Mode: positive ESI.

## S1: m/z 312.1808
[95.049,6.6] C6H7O+,
[95.086,5.3] C7H11+,
[97.065,5.8] C6H9O+,
[113.096,7.9] C7H13O+,
[139.039,18.6] C7H7O3+,
[152.071,6.2] C8H10NO2+,
[155.107,100.0] C9H15O2+,
[175.112,5.3] C12H15O+,
[177.091,6.2] C11H13O2+,
[189.128,5.4] C13H17O+,
[193.086,24.1] C11H13O3+,
[217.087,6.4] C13H13O3+ (C3H13NO2 lost),
[217.123,7.6] C14H17O2+ (C2H9NO3 lost),
[219.102,11.9] C13H15O3+ (C3H11NO2 lost),
[231.138,9.4] C15H19O2+ (CH7NO3 lost),
[235.133,22.8] C14H19O3+ (C2H7NO2 lost),
[237.112,58.3] C13H17O4+ (C3H9NO lost),
[249.149,12.9] C15H21O3+ (CH5NO2 lost),
[259.133,7.3] C16H19O3+ (2 H2O + NH3 lost),
[277.144,21.4] C16H21O4+ (H2O + NH3 lost),
[277.180,5.4],
[295.154,53.3] C16H23O5+ (NH3 lost)
Call: C16H26NO5+; most likely C16H22O5 as [M+NH4]+. No structure assigned. (p = 0.99). It comes off at 443 s.

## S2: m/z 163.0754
[95.049,2.3],
[105.034,100.0] C7H5O+ (C3H6O lost),
[163.076,28.9] C10H11O2+ precursor
Call: Composition C10H11O2+; not identified further. (p = 1.00). It comes off at 448 s.

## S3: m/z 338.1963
[95.085,12.0] C7H11+,
[107.086,12.2] C8H11+,
[109.065,12.8] C7H9O+,
[113.096,14.6] C7H13O+,
[119.086,15.8] C9H11+,
[131.070,13.0] C6H11O3+,
[151.076,14.0] C9H11O2+,
[155.107,74.5] C9H15O2+,
[229.159,14.6] C16H21O+,
[243.138,26.9] C16H19O2+ (C2H9NO3 lost),
[245.117,12.4] C15H17O3+ (C3H11NO2 lost),
[257.154,36.4] C17H21O2+ (CH7NO3 lost),
[261.149,25.5] C16H21O3+ (C2H7NO2 lost),
[275.164,40.4] C17H23O3+ (CH5NO2 lost),
[285.149,31.3] C18H21O3+ (2 H2O + NH3 lost),
[303.124,13.1],
[303.159,82.6] C18H23O4+ (H2O + NH3 lost),
[303.195,15.6],
[315.117,21.6],
[321.133,22.0],
[321.170,100.0] C18H25O5+ (NH3 lost),
[338.199,21.0] C18H28NO5+ precursor
Call: C18H28NO5+; most likely C18H24O5 as [M+NH4]+. No structure assigned. (p = 0.95). It comes off at 450 s.

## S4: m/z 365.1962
[81.070,36.8] C6H9+,
[93.070,42.1] C7H9+,
[107.086,43.4] C8H11+,
[109.065,42.7] C7H9O+,
[119.086,38.8] C9H11+,
[123.081,37.4] C8H11O+,
[133.101,36.4],
[135.081,40.3] C9H11O+,
[145.101,38.9],
[159.117,35.7] C12H15+,
[199.112,36.3] C14H15O+,
[283.169,47.4] C19H23O2+ (CH6O4 lost),
[287.164,54.7] C18H23O3+ (C2H6O3 lost),
[301.180,57.9] C19H25O3+ (CH2O2 + H2O lost),
[306.185,41.7],
[319.191,62.3] C19H27O4+ (CH2O2 lost),
[329.175,63.1] C20H25O4+ (2 H2O lost),
[330.178,55.4],
[347.148,40.4],
[347.186,90.2] C20H27O5+ (H2O lost),
[348.188,70.8],
[365.195,100.0] C20H29O6+ precursor
Call: Composition C20H29O6+; not identified further. (p = 1.00). It comes off at 446 s.

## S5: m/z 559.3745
[75.044,1.3] C3H7O2+,
[81.070,1.7] C6H9+,
[83.049,1.4] C5H7O+,
[87.008,3.2] C3H3O3+,
[89.060,1.4],
[95.049,1.6] C6H7O+,
[105.070,1.4] C8H9+,
[109.065,1.9] C7H9O+,
[109.101,1.3] C8H13+,
[119.086,1.8] C9H11+,
[121.101,1.5] C9H13+,
[133.101,1.5],
[135.080,1.3] C9H11O+,
[143.034,2.3] C6H7O4+,
[145.101,1.3],
[147.081,1.7] C10H11O+,
[161.045,6.4] C6H9O5+,
[223.064,11.5] C14H9NO2+•,
[279.073,1.4],
[523.354,2.9] C32H47N2O4+ (2 H2O lost),
[541.364,27.3] C32H49N2O5+ (H2O lost),
[559.375,100.0] C32H51N2O6+ precursor
Call: Tentative composition C32H51N2O6+. (p = 0.68). It comes off at 449 s.

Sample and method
Source given for the study: Ocean Environmental Samples
Instrument: Q Exactive
Study design: Ocean environmental samples from a CCE P2107 cruise were analysed by LC-MS on a Q Exactive, with domoic acid and related toxin standards.
Sample: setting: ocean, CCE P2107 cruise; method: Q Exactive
Study: 220420 CCEP2107JA EnvMetabOrbi
MassIVE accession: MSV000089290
